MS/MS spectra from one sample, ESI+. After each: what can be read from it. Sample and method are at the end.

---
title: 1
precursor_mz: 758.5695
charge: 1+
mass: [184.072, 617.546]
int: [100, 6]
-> Composition C42H81NO8P+; not identified further. It comes off at 12.0 min. Collision energy 27.
Peaks: m/z 617.546 C40H73O4+ loss of C2H8NO4P; m/z 184.072 C5H15NO4P+

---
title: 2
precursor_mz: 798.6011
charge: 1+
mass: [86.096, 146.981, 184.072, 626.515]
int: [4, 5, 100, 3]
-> Ion formula probably C45H85NO8P+. It comes off at 11.9 min. Collision energy 27.
Peaks: m/z 184.072 C5H15NO4P+; m/z 86.096 C5H12N+

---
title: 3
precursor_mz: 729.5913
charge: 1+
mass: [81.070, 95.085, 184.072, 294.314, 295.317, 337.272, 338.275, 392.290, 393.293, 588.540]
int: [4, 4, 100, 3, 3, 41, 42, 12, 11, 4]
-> [M+H]+ of SM 36:2;O2, C41H81N2O6P. It comes off at 11.9 min. Collision energy 27.
Peaks: m/z 337.272 C21H37O3+; m/z 184.072 C5H15NO4P+

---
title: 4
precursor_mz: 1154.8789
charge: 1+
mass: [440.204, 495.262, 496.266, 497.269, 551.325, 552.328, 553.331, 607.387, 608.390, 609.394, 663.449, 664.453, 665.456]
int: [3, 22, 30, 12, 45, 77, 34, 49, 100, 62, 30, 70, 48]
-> Unassigned. It comes off at 11.9 min. Collision energy 27.

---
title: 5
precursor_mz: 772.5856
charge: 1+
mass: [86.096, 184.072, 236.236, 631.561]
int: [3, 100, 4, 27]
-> Composition C43H83NO8P+; not identified further. Class: Glycerophospholipids. It comes off at 12.0 min. Collision energy 27.
Peaks: m/z 631.561 C41H75O4+ loss of C2H8NO4P; m/z 184.072 C5H15NO4P+

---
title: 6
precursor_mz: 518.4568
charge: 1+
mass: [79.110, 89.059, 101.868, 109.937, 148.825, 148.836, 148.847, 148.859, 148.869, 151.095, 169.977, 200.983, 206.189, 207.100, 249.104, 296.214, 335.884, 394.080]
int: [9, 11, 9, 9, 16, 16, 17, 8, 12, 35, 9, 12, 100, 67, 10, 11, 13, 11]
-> Unassigned. It comes off at 11.9 min. Collision energy 27.

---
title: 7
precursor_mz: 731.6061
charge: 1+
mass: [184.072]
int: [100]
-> Composition C41H84N2O6P+; not identified further. Class: Sphingolipids. It comes off at 12.0 min. Collision energy 27.
Peaks: m/z 184.072 C5H15NO4P+

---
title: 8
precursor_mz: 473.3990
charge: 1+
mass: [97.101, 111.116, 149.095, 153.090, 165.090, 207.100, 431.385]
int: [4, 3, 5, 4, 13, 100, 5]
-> [M+H]+ of alpha-TOCHOPHERYL ACETATE (C31H52O3); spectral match. CC(=O)Oc1c(C)c(C)c2c(c1C)CCC(C)(CCCC(C)CCCC(C)CCCC(C)C)O2 Chain isomers are possible. It comes off at 11.9 min. Collision energy 27.
Peaks: m/z 431.385 C29H51O2+ loss of C2H2O; m/z 207.100 C12H15O3+; m/z 165.090 C10H13O2+; m/z 153.090 C9H13O2+; m/z 149.095 C10H13O+; m/z 111.116 C8H15+; m/z 97.101 C7H13+

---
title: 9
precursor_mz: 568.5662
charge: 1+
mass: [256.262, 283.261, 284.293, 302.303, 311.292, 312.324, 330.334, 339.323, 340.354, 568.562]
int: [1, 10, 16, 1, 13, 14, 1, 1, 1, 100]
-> Composition C36H74NO3+; not identified further. Class: Fatty Acyls. It comes off at 12.0 min. Collision energy 27.
Peaks: m/z 568.562 C36H74NO3+ (precursor); m/z 312.324 C20H42NO+; m/z 311.292 C20H39O2+; m/z 284.293 C18H38NO+; m/z 283.261 C18H35O2+; m/z 256.262 C16H34NO+

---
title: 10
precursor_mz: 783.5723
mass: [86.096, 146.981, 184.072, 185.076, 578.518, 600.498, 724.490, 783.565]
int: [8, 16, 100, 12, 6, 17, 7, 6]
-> No confident match or formula. It comes off at 12.0 min. Collision energy 27.

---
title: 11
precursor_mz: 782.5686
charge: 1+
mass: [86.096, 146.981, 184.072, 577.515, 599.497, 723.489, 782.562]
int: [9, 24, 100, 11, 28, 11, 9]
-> Composition C42H82NNaO8P+; not identified further. Class: Glycerophospholipids. It comes off at 12.0 min. Collision energy 27.
Peaks: m/z 782.562 C42H82NNaO8P+ (precursor); m/z 723.489 C39H73NaO8P+ loss of C3H9N; m/z 146.981 C2H5NaO4P+; m/z 86.096 C5H12N+

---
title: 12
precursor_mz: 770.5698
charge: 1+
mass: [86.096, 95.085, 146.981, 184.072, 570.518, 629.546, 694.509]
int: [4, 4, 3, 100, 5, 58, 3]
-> Composition C43H81NO8P+; not identified further. Class: Glycerophospholipids. It comes off at 11.9 min. Collision energy 27.
Peaks: m/z 629.546 C41H73O4+ loss of C2H8NO4P; m/z 184.072 C5H15NO4P+; m/z 86.096 C5H12N+

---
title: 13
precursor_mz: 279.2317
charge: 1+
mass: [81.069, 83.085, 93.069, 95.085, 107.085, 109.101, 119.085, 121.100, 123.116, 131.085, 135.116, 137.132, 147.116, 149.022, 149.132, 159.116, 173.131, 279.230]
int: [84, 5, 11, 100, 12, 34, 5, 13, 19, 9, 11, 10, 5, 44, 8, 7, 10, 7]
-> Lipid FA 18:3 (C18H30O2, [M+H]+), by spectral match. Class: fatty acid. It comes off at 12.0 min. Collision energy 27.
Peaks: m/z 279.230 C18H31O2+ (precursor); m/z 149.132 C11H17+ loss of C7H14O2; m/z 147.116 C11H15+ loss of C7H16O2; m/z 137.132 C10H17+ loss of C8H14O2; m/z 135.116 C10H15+ loss of C8H16O2; m/z 131.085 C10H11+ loss of C8H20O2; m/z 123.116 C9H15+ loss of C9H16O2; m/z 121.100 C9H13+ loss of C9H18O2; m/z 119.085 C9H11+ loss of C9H20O2; m/z 109.101 C8H13+ loss of C10H18O2; m/z 107.085 C8H11+ loss of C10H20O2; m/z 95.085 C7H11+ loss of C11H20O2; m/z 93.069 C7H9+ loss of C11H22O2; m/z 83.085 C6H11+ loss of C12H20O2; m/z 81.069 C6H9+ loss of C12H22O2

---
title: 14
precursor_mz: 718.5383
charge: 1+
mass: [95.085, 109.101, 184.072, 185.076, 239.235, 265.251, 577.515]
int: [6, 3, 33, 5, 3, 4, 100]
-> Composition C39H77NO8P+; not identified further. Class: Glycerophospholipids. It comes off at 12.0 min. Collision energy 27.
Peaks: m/z 577.515 C37H69O4+ loss of C2H8NO4P; m/z 265.251 C18H33O+; m/z 184.072 C5H15NO4P+; m/z 95.085 C7H11+

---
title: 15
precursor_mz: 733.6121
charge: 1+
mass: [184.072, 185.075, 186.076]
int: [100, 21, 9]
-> Unknown. It comes off at 12.0 min. Collision energy 27.

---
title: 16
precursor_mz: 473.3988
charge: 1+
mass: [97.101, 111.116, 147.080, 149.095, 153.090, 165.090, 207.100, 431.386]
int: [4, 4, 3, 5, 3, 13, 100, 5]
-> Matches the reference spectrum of alpha-TOCHOPHERYL ACETATE. Formula C31H52O3, ion [M+H]+, structure C1(C)(CCCC(C)CCCC(C)CCCC(C)C)CCc2c(C)c(OC(C)=O)c(C)c(C)c2O1. Chain isomers are possible. Compound class: Lipids and lipid-like molecules / Prenol lipids. It comes off at 12.0 min. Collision energy 27.
Peaks: m/z 431.386 C29H51O2+ loss of C2H2O; m/z 207.100 C12H15O3+; m/z 165.090 C10H13O2+; m/z 153.090 C9H13O2+; m/z 149.095 C10H13O+; m/z 147.080 C10H11O+; m/z 111.116 C8H15+; m/z 97.101 C7H13+

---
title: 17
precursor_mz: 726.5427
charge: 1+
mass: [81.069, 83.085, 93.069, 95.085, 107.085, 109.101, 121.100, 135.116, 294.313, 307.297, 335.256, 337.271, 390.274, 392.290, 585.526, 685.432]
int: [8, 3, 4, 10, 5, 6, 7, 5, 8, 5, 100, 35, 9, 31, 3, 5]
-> Composition C41H77NO7P+; not identified further. It comes off at 12.0 min. Collision energy 27.
Peaks: m/z 337.271 C21H37O3+; m/z 335.256 C21H35O3+; m/z 307.297 C21H39O+; m/z 294.313 C20H40N+; m/z 135.116 C10H15+; m/z 121.100 C9H13+; m/z 109.101 C8H13+; m/z 107.085 C8H11+; m/z 95.085 C7H11+; m/z 81.069 C6H9+

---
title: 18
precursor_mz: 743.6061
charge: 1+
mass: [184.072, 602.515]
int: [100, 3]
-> sphingomyelin; SM 37:2;O2; C42H83N2O6P; [M+H]+. It comes off at 12.0 min. Collision energy 27.
Peaks: m/z 184.072 C5H15NO4P+

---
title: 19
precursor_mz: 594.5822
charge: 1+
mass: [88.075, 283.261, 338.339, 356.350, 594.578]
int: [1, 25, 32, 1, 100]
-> Composition C38H76NO3+; not identified further. It comes off at 11.9 min. Collision energy 27.
Peaks: m/z 594.578 C38H76NO3+ (precursor); m/z 338.339 C22H44NO+; m/z 283.261 C18H35O2+

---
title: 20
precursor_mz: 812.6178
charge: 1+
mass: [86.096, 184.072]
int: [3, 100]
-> [M+H]+ of PC 38:3, C46H86NO8P. It comes off at 11.9 min. Collision energy 27.
Peaks: m/z 184.072 C5H15NO4P+

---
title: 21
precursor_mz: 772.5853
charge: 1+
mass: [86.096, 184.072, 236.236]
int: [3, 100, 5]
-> Composition C43H83NO8P+; not identified further. Class: Glycerophospholipids. It comes off at 11.9 min. Collision energy 27.
Peaks: m/z 236.236 C16H30N+; m/z 184.072 C5H15NO4P+

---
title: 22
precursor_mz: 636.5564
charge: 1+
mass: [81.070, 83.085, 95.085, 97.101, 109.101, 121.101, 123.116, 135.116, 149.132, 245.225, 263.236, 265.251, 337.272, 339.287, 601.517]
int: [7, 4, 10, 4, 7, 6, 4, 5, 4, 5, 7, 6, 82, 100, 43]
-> Lipid: DG 18:1_18:2 (C39H70O5, [M+NH4]+). It comes off at 12.0 min. Collision energy 27.
Peaks: m/z 601.517 C39H69O4+ loss of H2O + NH3; m/z 339.287 C21H39O3+; m/z 337.272 C21H37O3+; m/z 265.251 C18H33O+; m/z 263.236 C18H31O+; m/z 245.225 C18H29+; m/z 135.116 C10H15+; m/z 123.116 C9H15+; m/z 121.101 C9H13+; m/z 109.101 C8H13+; m/z 97.101 C7H13+; m/z 95.085 C7H11+; m/z 83.085 C6H11+; m/z 81.070 C6H9+

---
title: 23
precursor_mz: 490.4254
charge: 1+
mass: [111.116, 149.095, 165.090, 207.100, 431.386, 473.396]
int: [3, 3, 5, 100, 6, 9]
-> Formula C31H52O3, ion [M+NH4]+. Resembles alpha-TOCHOPHERYL ACETATE (CC(=O)Oc1c(C)c(C)c2c(c1C)CCC(C)(CCCC(C)CCCC(C)CCCC(C)C)O2) but not peak for peak; possibly an isomer. Chain isomers are possible. Compound class: Prenol lipids. It comes off at 12.0 min. Collision energy 27.
Peaks: m/z 431.386 C29H51O2+ loss of C2H5NO; m/z 207.100 C12H15O3+; m/z 165.090 C10H13O2+; m/z 149.095 C10H13O+; m/z 111.116 C8H15+

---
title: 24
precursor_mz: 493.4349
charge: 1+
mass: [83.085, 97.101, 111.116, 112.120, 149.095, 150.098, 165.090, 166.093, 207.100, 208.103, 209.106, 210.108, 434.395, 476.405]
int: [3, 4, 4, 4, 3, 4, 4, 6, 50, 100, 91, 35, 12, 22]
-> Unassigned. It comes off at 11.9 min. Collision energy 27.

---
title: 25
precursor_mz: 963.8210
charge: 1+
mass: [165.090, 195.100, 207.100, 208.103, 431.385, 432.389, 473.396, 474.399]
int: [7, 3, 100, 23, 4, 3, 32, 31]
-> Unassigned. It comes off at 11.9 min. Collision energy 27.

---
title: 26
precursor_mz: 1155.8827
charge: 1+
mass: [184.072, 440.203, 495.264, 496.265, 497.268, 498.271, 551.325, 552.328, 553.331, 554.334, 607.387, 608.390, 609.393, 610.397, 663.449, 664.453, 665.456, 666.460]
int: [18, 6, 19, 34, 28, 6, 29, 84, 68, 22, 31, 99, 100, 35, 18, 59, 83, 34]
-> No annotation. It comes off at 11.9 min. Collision energy 27.

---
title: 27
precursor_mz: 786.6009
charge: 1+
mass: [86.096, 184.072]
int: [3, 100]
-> Composition C44H85NO8P+; not identified further. It comes off at 11.9 min. Collision energy 27.
Peaks: m/z 184.072 C5H15NO4P+

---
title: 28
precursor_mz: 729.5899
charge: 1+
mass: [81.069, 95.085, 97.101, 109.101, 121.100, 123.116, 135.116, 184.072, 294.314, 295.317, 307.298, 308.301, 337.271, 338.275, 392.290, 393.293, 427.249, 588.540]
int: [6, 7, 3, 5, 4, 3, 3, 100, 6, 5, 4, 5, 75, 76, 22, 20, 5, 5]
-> [M+H]+ of SM 36:2;O2, C41H81N2O6P. It comes off at 12.0 min. Collision energy 27.
Peaks: m/z 337.271 C21H37O3+; m/z 307.298 C21H39O+; m/z 294.314 C20H40N+; m/z 184.072 C5H15NO4P+; m/z 109.101 C8H13+; m/z 95.085 C7H11+; m/z 81.069 C6H9+

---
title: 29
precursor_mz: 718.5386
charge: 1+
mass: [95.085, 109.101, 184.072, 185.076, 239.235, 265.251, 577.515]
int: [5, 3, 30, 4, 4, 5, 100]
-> Composition C39H77NO8P+; not identified further. Class: Glycerophospholipids. It comes off at 11.9 min. Collision energy 27.
Peaks: m/z 577.515 C37H69O4+ loss of C2H8NO4P; m/z 265.251 C18H33O+; m/z 184.072 C5H15NO4P+; m/z 95.085 C7H11+

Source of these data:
Organism or sample type: Helicoverpa armigera
Instrument: Thermo Fusion Tribrid Orbitrap
Sample metadata: time: mid response (12-24 h); treatment: artificial diet with rCanPI-7 protease inhibitor; method: positive mode; medium: artificial diet; material: whole larvae; chromatography: Reversed phase; ACQUITY UPLC HSS T3 (100 x 2.1mm,1.8um)
Project: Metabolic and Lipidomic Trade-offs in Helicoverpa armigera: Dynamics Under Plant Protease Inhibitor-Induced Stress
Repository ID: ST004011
